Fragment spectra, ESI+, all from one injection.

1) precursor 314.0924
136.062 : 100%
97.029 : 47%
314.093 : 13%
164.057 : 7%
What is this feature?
C11H15N5O4S, seen as [M+H]+. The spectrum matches 5'-Deoxy-5'-(methylsulfinyl)adenosine, CS(=O)CC1OC(n2cnc3c(N)ncnc32)C(O)C1O (MSI level 2). Compound class: Nucleosides, nucleotides, and analogues / 5'-deoxyribonucleosides. Eluted at 2.4 min.
Assigned peaks: 97.029: C5H5O2+; 136.062: C5H6N5+ protonated adenine; 164.057: C6H6N5O+; 314.093: C11H16N5O4S+ precursor

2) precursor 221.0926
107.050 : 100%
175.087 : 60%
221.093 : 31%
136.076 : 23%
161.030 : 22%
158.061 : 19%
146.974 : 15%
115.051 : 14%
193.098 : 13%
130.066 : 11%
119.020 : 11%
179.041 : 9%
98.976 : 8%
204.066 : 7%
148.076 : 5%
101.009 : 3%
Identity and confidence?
Ion C11H13N2O3+, likely [M+H]+ of C11H12N2O3; structure open. Confidence 0.86. Eluted at 3.1 min.
Assigned peaks: 107.050: C7H7O+; 115.051: C4H7N2O2+; 130.066: C9H8N+ loss of C2H5NO3; 136.076: C8H10NO+ loss of C3H3NO2; 148.076: C9H10NO+ loss of C2H3NO2; 158.061: C10H8NO+ loss of CH5NO2; 175.087: C10H11N2O+ loss of CH2O2; 193.098: C10H13N2O2+ loss of CO; 204.066: C11H10NO3+ loss of NH3; 221.093: C11H13N2O3+ precursor

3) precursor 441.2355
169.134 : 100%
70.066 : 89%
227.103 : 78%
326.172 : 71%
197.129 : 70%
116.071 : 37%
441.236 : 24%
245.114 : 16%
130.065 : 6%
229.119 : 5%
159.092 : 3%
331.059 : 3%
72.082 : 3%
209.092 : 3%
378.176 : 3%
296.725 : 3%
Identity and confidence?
Ion C20H33N4O7+, likely [M+H]+ of C20H32N4O7; structure open. Confidence 0.97. Eluted at 4.2 min.
Candidates for C20H32N4O7 [M+H]+, with the chance of each: CC(C)C(NC(=O)C1CCCN1)C(=O)NC(CCC(=O)O)C(=O)N1CCCC1C(=O)O (in silico), p=0.22; other, p=0.78
Assigned peaks: 70.066: C4H8N+; 116.071: C5H10NO2+; 130.065: C9H8N+; 169.134: C9H17N2O+; 197.129: C10H17N2O2+; 227.103: C10H15N2O4+; 229.119: C10H17N2O4+; 245.114: C10H17N2O5+; 326.172: C15H24N3O5+; 441.236: C20H33N4O7+ precursor

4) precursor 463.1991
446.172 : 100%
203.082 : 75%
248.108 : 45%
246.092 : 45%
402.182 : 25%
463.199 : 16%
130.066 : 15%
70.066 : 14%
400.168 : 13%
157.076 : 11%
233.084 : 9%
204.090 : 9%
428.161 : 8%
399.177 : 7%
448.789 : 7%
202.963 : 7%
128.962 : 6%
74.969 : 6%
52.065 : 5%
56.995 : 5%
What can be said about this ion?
The ion is C25H27N4O5+. Confidence 0.99. Eluted at 3.9 min.
Assigned peaks: 70.066: C4H8N+; 130.066: C9H8N+; 157.076: C10H9N2+; 203.082: C11H11N2O2+; 233.084: C14H9N4+; 246.092: C17H12NO+; 248.108: C17H14NO+; 400.168: C24H22N3O3+ loss of CH5NO2; 402.182: C24H24N3O3+ loss of CH3NO2; 446.172: C25H24N3O5+ loss of NH3; 463.199: C25H27N4O5+ precursor

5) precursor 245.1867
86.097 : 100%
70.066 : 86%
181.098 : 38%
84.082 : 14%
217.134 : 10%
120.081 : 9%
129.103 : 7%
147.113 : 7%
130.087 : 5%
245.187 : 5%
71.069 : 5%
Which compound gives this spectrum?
Ion C12H25N2O3+, likely [M+H]+ of C12H24N2O3; structure open. Likely class: Carboxylic acids and derivatives. Confidence 0.91. Eluted at 0.8 min.
Assigned peaks: 70.066: C4H8N+; 84.082: C5H10N+; 86.097: C5H12N+; 120.081: C8H10N+; 129.103: C6H13N2O+; 130.087: C6H12NO2+; 147.113: C6H15N2O2+ loss of C6H10O; 245.187: C12H25N2O3+ precursor

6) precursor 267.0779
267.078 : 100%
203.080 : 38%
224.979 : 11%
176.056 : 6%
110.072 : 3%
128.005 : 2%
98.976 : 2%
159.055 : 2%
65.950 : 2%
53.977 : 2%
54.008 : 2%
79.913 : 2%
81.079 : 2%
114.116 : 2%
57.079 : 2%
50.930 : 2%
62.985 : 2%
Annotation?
Ion C10H16N2NaO3S+, likely [M+Na]+ of C10H16N2O3S; structure open. Likely class: Carboxylic acids and derivatives. This ion alone may not settle the call. Confidence 0.93. Eluted at 3.1 min.
Assigned peaks: 62.985: C2NaO+; 159.055: C9H7N2O+; 176.056: C7H9N2NaO2+•; 203.080: C9H12N2NaO2+ loss of CH4OS; 267.078: C10H16N2NaO3S+ precursor

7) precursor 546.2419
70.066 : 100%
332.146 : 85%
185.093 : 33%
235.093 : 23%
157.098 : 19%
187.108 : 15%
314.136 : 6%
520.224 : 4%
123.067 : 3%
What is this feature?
Ion C22H36N5O11+, likely [M+H]+ of C22H35N5O11; structure open. Likely class: Polypeptides. Confidence 0.99. Eluted at 4.1 min.
Candidates for C22H35N5O11 [M+H]+, with the chance of each: CC(C)C(NC(=O)C(N)CC(=O)O)C(=O)N1CCCC1C(=O)NC(CO)C(=O)NC(CCC(=O)O)C(=O)O (in silico), p=0.08; CC(C)C(N)C(=O)NC(CC(=O)O)C(=O)N1CCCC1C(=O)NC(CO)C(=O)NC(CCC(=O)O)C(=O)O (in silico), p=0.04; other, p=0.88
Assigned peaks: 70.066: C4H8N+; 157.098: C7H13N2O2+; 185.093: C8H13N2O3+; 187.108: C8H15N2O3+; 235.093: C8H15N2O6+; 314.136: C13H20N3O6+; 332.146: C13H22N3O7+

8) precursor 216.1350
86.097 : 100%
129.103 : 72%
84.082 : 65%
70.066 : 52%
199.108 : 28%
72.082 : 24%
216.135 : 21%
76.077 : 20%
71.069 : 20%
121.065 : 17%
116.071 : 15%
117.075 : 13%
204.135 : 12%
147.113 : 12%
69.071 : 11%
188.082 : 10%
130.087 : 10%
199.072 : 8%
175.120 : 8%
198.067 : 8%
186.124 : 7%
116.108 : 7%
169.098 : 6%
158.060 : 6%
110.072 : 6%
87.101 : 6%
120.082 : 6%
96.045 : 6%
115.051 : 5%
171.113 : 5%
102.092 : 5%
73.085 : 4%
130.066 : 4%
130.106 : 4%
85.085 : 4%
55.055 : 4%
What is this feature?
The ion is C9H18N3O3+. Likely class: Carboxylic acids and derivatives. Confidence 0.99. Eluted at 0.7 min.
Assigned peaks: 69.071: C5H9+; 70.066: C4H8N+; 72.082: C4H10N+; 76.077: C3H10NO+; 84.082: C5H10N+; 86.097: C5H12N+; 96.045: C5H6NO+; 102.092: C5H12NO+; 110.072: C5H8N3+; 115.051: C4H7N2O2+; 116.071: C5H10NO2+; 116.108: C6H14NO+; 120.082: C8H10N+ loss of CH8N2O3; 121.065: C8H9O+ loss of CH9N3O2; 129.103: C6H13N2O+ loss of C3H5NO2; 130.087: C6H12NO2+ loss of C3H6N2O; 147.113: C6H15N2O2+ loss of C3H3NO; 169.098: C8H13N2O2+ loss of CH5NO; 171.113: C8H15N2O2+ loss of CH3NO; 186.124: C8H16N3O2+ loss of CH2O; 199.108: C9H15N2O3+ loss of NH3; 216.135: C9H18N3O3+ precursor

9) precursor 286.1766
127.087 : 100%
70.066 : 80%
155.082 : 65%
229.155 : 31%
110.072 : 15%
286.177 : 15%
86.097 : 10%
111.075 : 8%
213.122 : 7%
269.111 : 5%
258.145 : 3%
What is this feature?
Ion C13H24N3O4+, likely [M+H]+ of C13H23N3O4; structure open. Likely class: Polypeptides. Confidence 0.93. Eluted at 4.0 min.
Candidates for C13H23N3O4 [M+H]+, with the chance of each: Gly-Pro-Leu, CC(C)CC(NC(=O)C1CCCN1C(=O)CN)C(=O)O, p=0.22; Gly-Pro-Ile, CCC(C)C(NC(=O)C1CCCN1C(=O)CN)C(=O)O, p=0.19; other, p=0.59
Assigned peaks: 70.066: C4H8N+; 86.097: C5H12N+; 110.072: C5H8N3+; 127.087: C6H11N2O+; 155.082: C7H11N2O2+; 229.155: C11H21N2O3+ loss of C2H3NO; 286.177: C13H24N3O4+ precursor

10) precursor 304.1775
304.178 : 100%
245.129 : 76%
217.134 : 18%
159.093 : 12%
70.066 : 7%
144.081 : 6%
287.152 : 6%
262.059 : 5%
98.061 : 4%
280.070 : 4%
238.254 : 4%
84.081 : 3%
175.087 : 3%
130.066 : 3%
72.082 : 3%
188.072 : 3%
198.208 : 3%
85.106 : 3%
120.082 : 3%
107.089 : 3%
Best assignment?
Ion C15H22N5O2+, likely [M+H]+ of C15H21N5O2; structure open. Confidence 0.91. Eluted at 3.8 min.
Candidates for C15H21N5O2 [M+H]+, with the chance of each: N=C(N)NCCCC1NC(=O)C(Cc2ccccc2)NC1=O, p=0.35; other, p=0.65
Assigned peaks: 70.066: C4H8N+; 84.081: C5H10N+; 98.061: C5H8NO+; 130.066: C9H8N+; 144.081: C10H10N+; 159.093: C10H11N2+; 175.087: C10H11N2O+; 217.134: C13H17N2O+ loss of C2H5N3O; 245.129: C14H17N2O2+ loss of CH5N3; 287.152: C15H19N4O2+ loss of NH3; 304.178: C15H22N5O2+ precursor

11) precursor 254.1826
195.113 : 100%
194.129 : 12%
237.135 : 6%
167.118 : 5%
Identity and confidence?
Not annotated. Eluted at 2.1 min.

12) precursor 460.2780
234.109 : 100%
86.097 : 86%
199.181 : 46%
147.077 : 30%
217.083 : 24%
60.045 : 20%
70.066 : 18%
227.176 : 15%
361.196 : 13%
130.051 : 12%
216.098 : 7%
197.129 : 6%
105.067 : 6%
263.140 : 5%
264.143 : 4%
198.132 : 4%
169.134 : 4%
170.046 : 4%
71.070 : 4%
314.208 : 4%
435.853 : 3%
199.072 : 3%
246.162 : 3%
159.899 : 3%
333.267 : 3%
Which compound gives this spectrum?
Ion C20H38N5O7+, likely [M+H]+ of C20H37N5O7; structure open. Likely class: Polypeptides. Confidence 0.96. Eluted at 4.0 min.
Assigned peaks: 60.045: C2H6NO+; 70.066: C4H8N+; 86.097: C5H12N+; 105.067: C3H9N2O2+; 130.051: C5H8NO3+; 147.077: C5H11N2O3+; 169.134: C9H17N2O+; 170.046: C7H8NO4+; 197.129: C10H17N2O2+; 199.181: C11H23N2O+; 216.098: C8H14N3O4+; 217.083: C8H13N2O5+; 227.176: C12H23N2O2+; 234.109: C8H16N3O5+

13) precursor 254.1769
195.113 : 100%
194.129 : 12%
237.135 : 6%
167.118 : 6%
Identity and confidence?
Unassigned. Eluted at 2.0 min.

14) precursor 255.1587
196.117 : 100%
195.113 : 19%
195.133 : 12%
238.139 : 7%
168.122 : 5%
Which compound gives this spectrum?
No annotation. Eluted at 2.0 min.

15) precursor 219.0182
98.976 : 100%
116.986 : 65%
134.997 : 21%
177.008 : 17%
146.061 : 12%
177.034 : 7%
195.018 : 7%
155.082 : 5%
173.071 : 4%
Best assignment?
No confident match or formula. Eluted at 3.7 min.

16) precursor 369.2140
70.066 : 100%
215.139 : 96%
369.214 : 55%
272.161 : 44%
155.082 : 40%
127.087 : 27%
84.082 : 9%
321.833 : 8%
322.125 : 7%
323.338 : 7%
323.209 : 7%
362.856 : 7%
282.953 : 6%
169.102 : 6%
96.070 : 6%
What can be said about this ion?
Ion C17H29N4O5+, likely [M+H]+ of C17H28N4O5; structure open. Likely class: Polypeptides. Confidence 0.94. Eluted at 4.2 min.
Candidates for C17H28N4O5 [M+H]+, with the chance of each: CC(C)C(NC(=O)C1CCCN1C(=O)C1CCCN1C(=O)CN)C(=O)O (in silico), p=0.22; other, p=0.78
Assigned peaks: 70.066: C4H8N+; 84.082: C5H10N+; 127.087: C6H11N2O+; 155.082: C7H11N2O2+; 169.102: C13H13+; 215.139: C10H19N2O3+; 272.161: C12H22N3O4+ loss of C5H7NO; 323.209: C16H27N4O3+ loss of CH2O2; 369.214: C17H29N4O5+ precursor

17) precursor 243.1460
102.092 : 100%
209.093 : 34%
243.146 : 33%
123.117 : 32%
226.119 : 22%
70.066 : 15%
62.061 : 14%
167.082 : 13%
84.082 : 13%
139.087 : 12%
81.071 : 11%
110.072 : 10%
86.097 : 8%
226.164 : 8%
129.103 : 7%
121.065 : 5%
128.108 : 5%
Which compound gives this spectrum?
The ion is C10H19N4O3+. Confidence 0.99. Eluted at 0.7 min.
Assigned peaks: 62.061: C2H8NO+; 70.066: C4H8N+; 81.071: C6H9+; 84.082: C5H10N+; 86.097: C5H12N+; 102.092: C5H12NO+; 110.072: C5H8N3+; 121.065: C8H9O+; 128.108: C7H14NO+; 129.103: C6H13N2O+; 139.087: C7H11N2O+; 167.082: C8H11N2O2+ loss of C2H8N2O; 226.119: C10H16N3O3+ loss of NH3; 243.146: C10H19N4O3+ precursor

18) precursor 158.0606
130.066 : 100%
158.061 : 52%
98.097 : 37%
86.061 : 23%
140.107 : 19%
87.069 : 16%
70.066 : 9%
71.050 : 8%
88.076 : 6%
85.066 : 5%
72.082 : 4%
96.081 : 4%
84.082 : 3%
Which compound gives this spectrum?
The ion is C10H8NO+. May be an in-source fragment. Confidence 0.97. Eluted at 4.0 min.
Assigned peaks: 130.066: C9H8N+ loss of CO; 158.061: C10H8NO+ precursor

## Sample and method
Species: Bacillus amyloliquefaciens
MS platform: Q Exactive
Preparation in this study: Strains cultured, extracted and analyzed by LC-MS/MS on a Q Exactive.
This injection: strain: GZYCT-4
Data set: Tiny Earth JGI strains Batch 1
MassIVE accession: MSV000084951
